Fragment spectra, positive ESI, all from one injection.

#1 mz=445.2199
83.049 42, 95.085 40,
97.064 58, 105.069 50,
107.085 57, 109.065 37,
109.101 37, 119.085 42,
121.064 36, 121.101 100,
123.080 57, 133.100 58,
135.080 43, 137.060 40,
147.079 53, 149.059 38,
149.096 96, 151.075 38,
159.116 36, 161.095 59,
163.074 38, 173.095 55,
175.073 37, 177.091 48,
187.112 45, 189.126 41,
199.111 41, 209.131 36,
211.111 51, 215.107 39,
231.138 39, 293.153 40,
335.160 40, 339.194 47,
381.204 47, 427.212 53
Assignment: C25H33O7+; most likely C25H32O7 as [M+H]+. No structure assigned. RT = 463 s.
Annotated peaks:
  83.049 C5H7O+
  95.085 C7H11+
  97.064 C6H9O+
  105.069 C8H9+
  107.085 C8H11+
  109.065 C7H9O+
  109.101 C8H13+
  119.085 C9H11+
  121.064 C8H9O+
  121.101 C9H13+
  123.080 C8H11O+
  133.100 C10H13+
  135.080 C9H11O+
  137.060 C8H9O2+
  147.079 C10H11O+
  149.059 C9H9O2+
  149.096 C10H13O+
  151.075 C9H11O2+
  159.116 C12H15+
  161.095 C11H13O+
  163.074 C10H11O2+
  173.095 C12H13O+
  177.091 C11H13O2+
  189.126 C13H17O+
  199.111 C14H15O+
  209.131 C16H17+
  211.111 C15H15O+
  215.107 C14H15O2+
  231.138 C15H19O2+
  293.153 C20H21O2+
  339.194 C22H27O3+
  381.204 C24H29O4+ (loss of CH2O2 + H2O)

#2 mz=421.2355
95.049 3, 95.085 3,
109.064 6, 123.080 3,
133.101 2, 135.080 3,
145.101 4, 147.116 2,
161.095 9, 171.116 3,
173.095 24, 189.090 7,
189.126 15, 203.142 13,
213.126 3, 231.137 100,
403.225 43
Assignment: Ion formula probably C27H33O4+. RT = 467 s.
Annotated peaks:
  109.064 C7H9O+
  161.095 C11H13O+
  173.095 C12H13O+
  189.090 C12H13O2+
  189.126 C13H17O+
  203.142 C14H19O+
  231.137 C15H19O2+
  403.225 C27H31O3+ (loss of H2O)

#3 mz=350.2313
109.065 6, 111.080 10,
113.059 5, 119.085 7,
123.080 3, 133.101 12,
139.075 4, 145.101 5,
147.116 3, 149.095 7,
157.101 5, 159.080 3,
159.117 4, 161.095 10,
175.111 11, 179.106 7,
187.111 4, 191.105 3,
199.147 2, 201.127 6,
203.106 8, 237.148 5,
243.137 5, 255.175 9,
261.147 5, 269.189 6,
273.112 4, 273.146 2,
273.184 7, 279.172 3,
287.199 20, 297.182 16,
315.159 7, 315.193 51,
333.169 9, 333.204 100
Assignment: C20H32NO4+; most likely C20H28O4 as [M+NH4]+. No structure assigned. RT = 473 s.
Annotated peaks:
  109.065 C7H9O+
  111.080 C7H11O+
  113.059 C6H9O2+
  119.085 C9H11+
  133.101 C10H13+
  139.075 C8H11O2+
  145.101 C11H13+
  149.095 C10H13O+
  157.101 C12H13+
  159.117 C12H15+
  161.095 C11H13O+
  175.111 C12H15O+
  179.106 C11H15O2+
  187.111 C13H15O+
  201.127 C14H17O+
  203.106 C13H15O2+
  237.148 C14H21O3+
  261.147 C16H21O3+ (loss of C4H11NO)
  269.189 C19H25O+ (loss of CH7NO3)
  273.184 C18H25O2+ (loss of C2H7NO2)
  287.199 C19H27O2+ (loss of CH5NO2)
  315.193 C20H27O3+ (loss of H2O + NH3)
  333.204 C20H29O4+ (loss of NH3)

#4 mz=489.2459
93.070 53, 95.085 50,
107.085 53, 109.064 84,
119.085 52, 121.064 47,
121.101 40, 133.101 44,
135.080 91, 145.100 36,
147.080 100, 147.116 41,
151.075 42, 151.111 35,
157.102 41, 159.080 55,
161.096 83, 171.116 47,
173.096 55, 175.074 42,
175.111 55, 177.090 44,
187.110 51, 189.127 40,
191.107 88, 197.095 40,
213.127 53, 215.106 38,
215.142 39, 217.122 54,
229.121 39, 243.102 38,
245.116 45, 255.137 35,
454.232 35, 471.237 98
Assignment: Ion formula C27H37O8+; adduct and structure open. RT = 474 s.
Annotated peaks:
  93.070 C7H9+
  95.085 C7H11+
  107.085 C8H11+
  109.064 C7H9O+
  119.085 C9H11+
  121.064 C8H9O+
  121.101 C9H13+
  133.101 C10H13+
  135.080 C9H11O+
  145.100 C11H13+
  147.080 C10H11O+
  147.116 C11H15+
  151.075 C9H11O2+
  151.111 C10H15O+
  159.080 C11H11O+
  161.096 C11H13O+
  171.116 C13H15+
  173.096 C12H13O+
  175.074 C11H11O2+
  175.111 C12H15O+
  177.090 C11H13O2+
  187.110 C13H15O+
  189.127 C13H17O+
  197.095 C14H13O+
  213.127 C15H17O+
  215.106 C14H15O2+
  215.142 C15H19O+
  217.122 C14H17O2+
  229.121 C15H17O2+
  243.102 C15H15O3+
  245.116 C15H17O3+
  255.137 C17H19O2+
  454.232 C27H34O6+•
  471.237 C27H35O7+ (loss of H2O)

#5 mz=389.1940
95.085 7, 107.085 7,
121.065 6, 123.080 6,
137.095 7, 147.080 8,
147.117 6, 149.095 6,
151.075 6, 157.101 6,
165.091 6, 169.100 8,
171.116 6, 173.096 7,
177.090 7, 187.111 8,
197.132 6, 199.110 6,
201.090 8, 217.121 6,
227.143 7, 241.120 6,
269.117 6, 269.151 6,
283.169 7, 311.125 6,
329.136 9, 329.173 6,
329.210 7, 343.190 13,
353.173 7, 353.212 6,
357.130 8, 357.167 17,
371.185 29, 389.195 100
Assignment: Ion formula C22H29O6+; adduct and structure open. RT = 480 s.
Annotated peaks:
  95.085 C7H11+
  107.085 C8H11+
  121.065 C8H9O+
  123.080 C8H11O+
  137.095 C9H13O+
  147.080 C10H11O+
  147.117 C11H15+
  149.095 C10H13O+
  151.075 C9H11O2+
  157.101 C12H13+
  165.091 C10H13O2+
  169.100 C13H13+
  171.116 C13H15+
  173.096 C12H13O+
  177.090 C11H13O2+
  187.111 C13H15O+
  197.132 C15H17+
  199.110 C14H15O+
  201.090 C13H13O2+
  217.121 C14H17O2+
  227.143 C16H19O+
  241.120 C16H17O2+
  269.117 C17H17O3+
  283.169 C19H23O2+
  311.125 C19H19O4+ (loss of C3H10O2)
  329.136 C19H21O5+ (loss of C3H8O)
  329.173 C20H25O4+ (loss of C2H4O2)
  343.190 C21H27O4+ (loss of CH2O2)
  353.173 C22H25O4+ (loss of 2 H2O)
  357.167 C21H25O5+ (loss of CH4O)
  371.185 C22H27O5+ (loss of H2O)
  389.195 C22H29O6+ (precursor)

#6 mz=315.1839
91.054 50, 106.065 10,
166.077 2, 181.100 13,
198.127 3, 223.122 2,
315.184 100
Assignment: Ion formula C22H23N2+; adduct and structure open. Likely class: Benzene and substituted derivatives. RT = 480 s.
Annotated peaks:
  91.054 C7H7+
  106.065 C7H8N+
  181.100 C14H13+
  198.127 C14H16N+
  315.184 C22H23N2+ (precursor)

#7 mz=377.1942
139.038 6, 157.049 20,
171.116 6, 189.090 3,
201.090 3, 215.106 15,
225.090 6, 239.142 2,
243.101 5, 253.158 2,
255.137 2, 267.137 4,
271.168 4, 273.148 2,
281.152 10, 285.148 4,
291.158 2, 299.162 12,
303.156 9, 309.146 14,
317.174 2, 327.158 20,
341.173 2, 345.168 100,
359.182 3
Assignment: Ion formula C21H29O6+; adduct and structure open. RT = 488 s.
Annotated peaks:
  139.038 C7H7O3+
  157.049 C7H9O4+
  171.116 C13H15+
  215.106 C14H15O2+
  243.101 C15H15O3+
  267.137 C18H19O2+
  271.168 C18H23O2+
  281.152 C19H21O2+ (loss of C2H8O4)
  299.162 C19H23O3+ (loss of C2H6O3)
  309.146 C20H21O3+ (loss of CH8O3)
  327.158 C20H23O4+ (loss of CH6O2)
  345.168 C20H25O5+ (loss of CH4O)

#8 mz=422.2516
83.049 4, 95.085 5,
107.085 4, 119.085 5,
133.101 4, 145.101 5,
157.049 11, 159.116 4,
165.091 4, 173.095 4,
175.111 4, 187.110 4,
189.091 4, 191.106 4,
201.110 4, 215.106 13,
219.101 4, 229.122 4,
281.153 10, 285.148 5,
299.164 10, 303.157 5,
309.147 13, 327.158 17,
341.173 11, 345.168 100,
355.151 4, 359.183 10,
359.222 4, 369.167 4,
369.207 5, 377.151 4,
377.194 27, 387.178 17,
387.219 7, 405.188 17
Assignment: Ion formula C23H36NO6+; adduct and structure open. RT = 489 s.
Annotated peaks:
  95.085 C7H11+
  107.085 C8H11+
  119.085 C9H11+
  145.101 C11H13+
  157.049 C7H9O4+
  165.091 C10H13O2+
  189.091 C12H13O2+
  191.106 C12H15O2+
  215.106 C14H15O2+
  303.157 C18H23O4+
  309.147 C20H21O3+
  327.158 C20H23O4+ (loss of C3H13NO2)
  341.173 C21H25O4+ (loss of C2H11NO2)
  345.168 C20H25O5+ (loss of C3H11NO)
  359.183 C21H27O5+ (loss of C2H9NO)
  359.222 C22H31O4+ (loss of CH5NO2)
  377.194 C21H29O6+ (loss of C2H7N)

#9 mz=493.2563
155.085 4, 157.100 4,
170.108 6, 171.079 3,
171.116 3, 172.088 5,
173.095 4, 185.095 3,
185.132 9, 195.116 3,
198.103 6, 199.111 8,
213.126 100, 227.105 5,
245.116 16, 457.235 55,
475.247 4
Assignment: Ion formula C30H37O6+; adduct and structure open. RT = 491 s.
Annotated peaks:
  185.132 C14H17+
  199.111 C14H15O+
  213.126 C15H17O+
  227.105 C15H15O2+
  245.116 C15H17O3+
  457.235 C30H33O4+ (loss of 2 H2O)

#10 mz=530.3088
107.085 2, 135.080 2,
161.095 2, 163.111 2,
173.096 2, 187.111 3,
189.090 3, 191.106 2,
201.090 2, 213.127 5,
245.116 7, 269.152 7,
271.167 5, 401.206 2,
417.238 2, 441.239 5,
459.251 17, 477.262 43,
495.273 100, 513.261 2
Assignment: C30H44NO7+; most likely C30H40O7 as [M+NH4]+. No structure assigned. RT = 498 s.
Annotated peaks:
  213.127 C15H17O+
  245.116 C15H17O3+
  269.152 C18H21O2+
  271.167 C18H23O2+
  441.239 C30H33O3+ (loss of H11NO4)
  459.251 C30H35O4+ (loss of H9NO3)
  477.262 C30H37O5+ (loss of 2 H2O + NH3)
  495.273 C30H39O6+ (loss of H2O + NH3)
Chance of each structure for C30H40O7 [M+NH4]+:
  Ganoderenic Acid D, CC(=CC(=O)CC(C)C(=O)O)C1CC(=O)C2(C)C3=C(C(=O)CC12C)C1(C)CCC(=O)C(C)(C)C1CC3O (29%)
  Gibbosic acid N, CC(=CC(=O)CC(C)C(=O)O)C1CC(O)C2(C)C1(C)C(=O)C=C1C3(C)CCC(=O)C(C)(C)C3CC3OC132 (12%)
  CC(=CC(=O)CC(C)C(=O)O)C1CC(=O)C2(C)C3=C4C(O)(CC12C)C1CC(=O)C(C)(C)C(CC3O)C41C (8%)
  none of these (51%)

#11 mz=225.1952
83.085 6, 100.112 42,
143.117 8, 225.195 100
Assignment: Best structure, with high confidence: Dicyclohexylurea, O=C(NC1CCCCC1)NC1CCCCC1 (C13H24N2O, [M+H]+). Likely class: Organic carbonic acids and derivatives. RT = 505 s.
Annotated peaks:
  83.085 C6H11+ from *C1CCCCC1
  100.112 C6H14N+ from *NC1CCCCC1
  143.117 C7H15N2O+ from *NC(=O)NC1CCCCC1
  225.195 C13H25N2O+ (precursor)
Chance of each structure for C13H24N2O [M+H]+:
  Dicyclohexylurea, O=C(NC1CCCCC1)NC1CCCCC1 (98%)
  none of these (2%)

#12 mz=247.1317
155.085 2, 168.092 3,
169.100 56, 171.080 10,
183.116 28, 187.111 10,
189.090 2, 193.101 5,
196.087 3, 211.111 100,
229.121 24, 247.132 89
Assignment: Ion formula C15H19O3+; adduct and structure open. RT = 513 s.
Annotated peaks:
  169.100 C13H13+ (loss of C2H6O3)
  171.080 C12H11O+ (loss of C3H8O2)
  183.116 C14H15+ (loss of CH2O2 + H2O)
  187.111 C13H15O+ (loss of C2H4O2)
  193.101 C15H13+ (loss of 3 H2O)
  211.111 C15H15O+ (loss of 2 H2O)
  229.121 C15H17O2+ (loss of H2O)
  247.132 C15H19O3+ (precursor)

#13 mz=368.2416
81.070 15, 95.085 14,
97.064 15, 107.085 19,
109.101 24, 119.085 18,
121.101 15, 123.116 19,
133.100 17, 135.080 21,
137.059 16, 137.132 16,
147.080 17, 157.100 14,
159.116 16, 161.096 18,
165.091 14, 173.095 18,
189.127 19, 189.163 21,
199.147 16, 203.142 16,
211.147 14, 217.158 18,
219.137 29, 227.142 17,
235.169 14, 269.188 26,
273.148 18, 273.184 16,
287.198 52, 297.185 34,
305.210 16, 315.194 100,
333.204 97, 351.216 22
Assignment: Ion formula C20H34NO5+; adduct and structure open. RT = 516 s.
Annotated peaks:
  81.070 C6H9+
  95.085 C7H11+
  97.064 C6H9O+
  107.085 C8H11+
  109.101 C8H13+
  119.085 C9H11+
  121.101 C9H13+
  123.116 C9H15+
  133.100 C10H13+
  135.080 C9H11O+
  137.059 C8H9O2+
  137.132 C10H17+
  147.080 C10H11O+
  157.100 C12H13+
  159.116 C12H15+
  161.096 C11H13O+
  165.091 C10H13O2+
  173.095 C12H13O+
  189.127 C13H17O+
  189.163 C14H21+
  199.147 C15H19+
  203.142 C14H19O+
  217.158 C15H21O+
  219.137 C14H19O2+
  235.169 C15H23O2+
  269.188 C19H25O+ (loss of CH9NO4)
  273.148 C17H21O3+ (loss of C3H13NO2)
  273.184 C18H25O2+ (loss of C2H9NO3)
  287.198 C19H27O2+ (loss of CH7NO3)
  305.210 C19H29O3+ (loss of CH5NO2)
  315.194 C20H27O3+ (loss of 2 H2O + NH3)
  333.204 C20H29O4+ (loss of H2O + NH3)
  351.216 C20H31O5+ (loss of NH3)

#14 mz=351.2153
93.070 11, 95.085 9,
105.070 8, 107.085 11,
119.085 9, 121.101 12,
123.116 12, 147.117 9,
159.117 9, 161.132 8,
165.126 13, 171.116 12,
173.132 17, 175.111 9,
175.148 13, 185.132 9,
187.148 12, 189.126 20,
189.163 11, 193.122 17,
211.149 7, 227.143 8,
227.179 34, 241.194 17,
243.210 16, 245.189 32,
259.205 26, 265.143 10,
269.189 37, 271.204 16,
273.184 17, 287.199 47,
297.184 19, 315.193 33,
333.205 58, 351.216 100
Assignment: Ion formula C20H31O5+; adduct and structure open. RT = 517 s.
Annotated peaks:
  93.070 C7H9+
  95.085 C7H11+
  105.070 C8H9+
  107.085 C8H11+
  119.085 C9H11+
  121.101 C9H13+
  123.116 C9H15+
  147.117 C11H15+
  159.117 C12H15+
  161.132 C12H17+
  165.126 C11H17O+
  171.116 C13H15+
  173.132 C13H17+
  175.111 C12H15O+
  175.148 C13H19+
  185.132 C14H17+
  187.148 C14H19+
  189.126 C13H17O+
  189.163 C14H21+
  193.122 C12H17O2+
  227.179 C17H23+
  241.194 C18H25+
  243.210 C18H27+
  245.189 C17H25O+
  259.205 C18H27O+ (loss of C2H4O4)
  265.143 C15H21O4+ (loss of C5H10O)
  269.189 C19H25O+ (loss of CH6O4)
  271.204 C19H27O+ (loss of CH4O4)
  273.184 C18H25O2+ (loss of C2H6O3)
  287.199 C19H27O2+ (loss of CH2O2 + H2O)
  297.184 C20H25O2+ (loss of 3 H2O)
  315.193 C20H27O3+ (loss of 2 H2O)
  333.205 C20H29O4+ (loss of H2O)
  351.216 C20H31O5+ (precursor)

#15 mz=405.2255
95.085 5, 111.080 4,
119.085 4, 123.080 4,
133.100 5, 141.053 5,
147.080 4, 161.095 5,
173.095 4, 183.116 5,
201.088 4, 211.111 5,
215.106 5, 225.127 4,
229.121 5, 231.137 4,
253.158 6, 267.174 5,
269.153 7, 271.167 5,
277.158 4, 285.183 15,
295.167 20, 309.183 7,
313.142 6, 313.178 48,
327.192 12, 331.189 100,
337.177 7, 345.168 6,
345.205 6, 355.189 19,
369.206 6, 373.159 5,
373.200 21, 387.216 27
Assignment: Ion formula C23H33O6+; adduct and structure open. RT = 520 s.
Annotated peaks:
  95.085 C7H11+
  133.100 C10H13+
  141.053 C7H9O3+
  147.080 C10H11O+
  161.095 C11H13O+
  183.116 C14H15+
  211.111 C15H15O+
  215.106 C14H15O2+
  229.121 C15H17O2+
  231.137 C15H19O2+
  253.158 C18H21O+
  269.153 C18H21O2+
  271.167 C18H23O2+
  277.158 C20H21O+
  285.183 C19H25O2+
  295.167 C20H23O2+
  309.183 C21H25O2+ (loss of C2H8O4)
  313.178 C20H25O3+ (loss of C3H8O3)
  331.189 C20H27O4+ (loss of C3H6O2)
  337.177 C22H25O3+ (loss of CH8O3)
  345.168 C20H25O5+ (loss of C3H8O)
  345.205 C21H29O4+ (loss of C2H4O2)
  355.189 C22H27O4+ (loss of CH6O2)
  369.206 C23H29O4+ (loss of 2 H2O)
  373.200 C22H29O5+ (loss of CH4O)
  387.216 C23H31O5+ (loss of H2O)

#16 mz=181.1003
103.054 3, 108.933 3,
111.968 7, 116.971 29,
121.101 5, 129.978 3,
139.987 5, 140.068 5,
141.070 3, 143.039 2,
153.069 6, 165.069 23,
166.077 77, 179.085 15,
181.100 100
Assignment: Ion formula C14H13+; adduct and structure open. RT = 539 s.
Annotated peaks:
  103.054 C8H7+ (loss of C6H6)
  141.070 C11H9+ (loss of C3H4)
  153.069 C12H9+ (loss of C2H4)
  165.069 C13H9+ (loss of CH4)
  166.077 C13H10+•
  181.100 C14H13+ (precursor)

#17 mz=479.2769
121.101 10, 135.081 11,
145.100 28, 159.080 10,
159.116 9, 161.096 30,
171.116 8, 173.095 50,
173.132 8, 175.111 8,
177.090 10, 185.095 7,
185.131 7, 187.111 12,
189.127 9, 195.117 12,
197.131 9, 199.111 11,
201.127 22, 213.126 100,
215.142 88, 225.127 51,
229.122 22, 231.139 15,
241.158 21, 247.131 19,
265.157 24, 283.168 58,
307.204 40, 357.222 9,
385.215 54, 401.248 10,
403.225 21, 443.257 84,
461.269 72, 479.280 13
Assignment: Ion formula probably C30H39O5+. RT = 544 s.
Annotated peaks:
  121.101 C9H13+
  135.081 C9H11O+
  145.100 C11H13+
  159.080 C11H11O+
  159.116 C12H15+
  161.096 C11H13O+
  171.116 C13H15+
  173.095 C12H13O+
  173.132 C13H17+
  175.111 C12H15O+
  177.090 C11H13O2+
  185.095 C13H13O+
  185.131 C14H17+
  187.111 C13H15O+
  189.127 C13H17O+
  195.117 C15H15+
  197.131 C15H17+
  199.111 C14H15O+
  201.127 C14H17O+
  213.126 C15H17O+
  215.142 C15H19O+
  225.127 C16H17O+
  229.122 C15H17O2+
  241.158 C17H21O+
  247.131 C15H19O3+
  265.157 C19H21O+
  283.168 C19H23O2+
  307.204 C22H27O+
  385.215 C27H29O2+ (loss of C3H10O3)
  403.225 C27H31O3+ (loss of C3H8O2)
  443.257 C30H35O3+ (loss of 2 H2O)
  461.269 C30H37O4+ (loss of H2O)
  479.280 C30H39O5+ (precursor)

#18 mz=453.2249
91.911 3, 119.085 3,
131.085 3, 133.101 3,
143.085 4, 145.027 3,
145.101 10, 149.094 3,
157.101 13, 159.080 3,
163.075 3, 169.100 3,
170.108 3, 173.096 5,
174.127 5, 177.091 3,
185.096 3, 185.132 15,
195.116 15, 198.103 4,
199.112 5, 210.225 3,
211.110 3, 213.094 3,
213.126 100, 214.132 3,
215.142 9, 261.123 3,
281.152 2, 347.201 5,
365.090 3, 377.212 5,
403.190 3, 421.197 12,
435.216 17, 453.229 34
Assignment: Ion formula C27H33O6+; adduct and structure open. RT = 547 s.
Annotated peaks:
  143.085 C11H11+
  145.101 C11H13+
  157.101 C12H13+
  173.096 C12H13O+
  185.132 C14H17+
  195.116 C15H15+
  199.112 C14H15O+
  213.126 C15H17O+
  215.142 C15H19O+
  347.201 C24H27O2+
  421.197 C26H29O5+ (loss of CH4O)
  435.216 C27H31O5+ (loss of H2O)
  453.229 C27H33O6+ (precursor)

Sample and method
Source given for the study: environmental samples
MS platform: Q Exactive
Extract: solid phase extraction (PPL), methanol
Material: soil dissolved organic matter
Setting: Amazon rain-forest soil
Method: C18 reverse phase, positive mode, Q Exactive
Title: Soil DOM
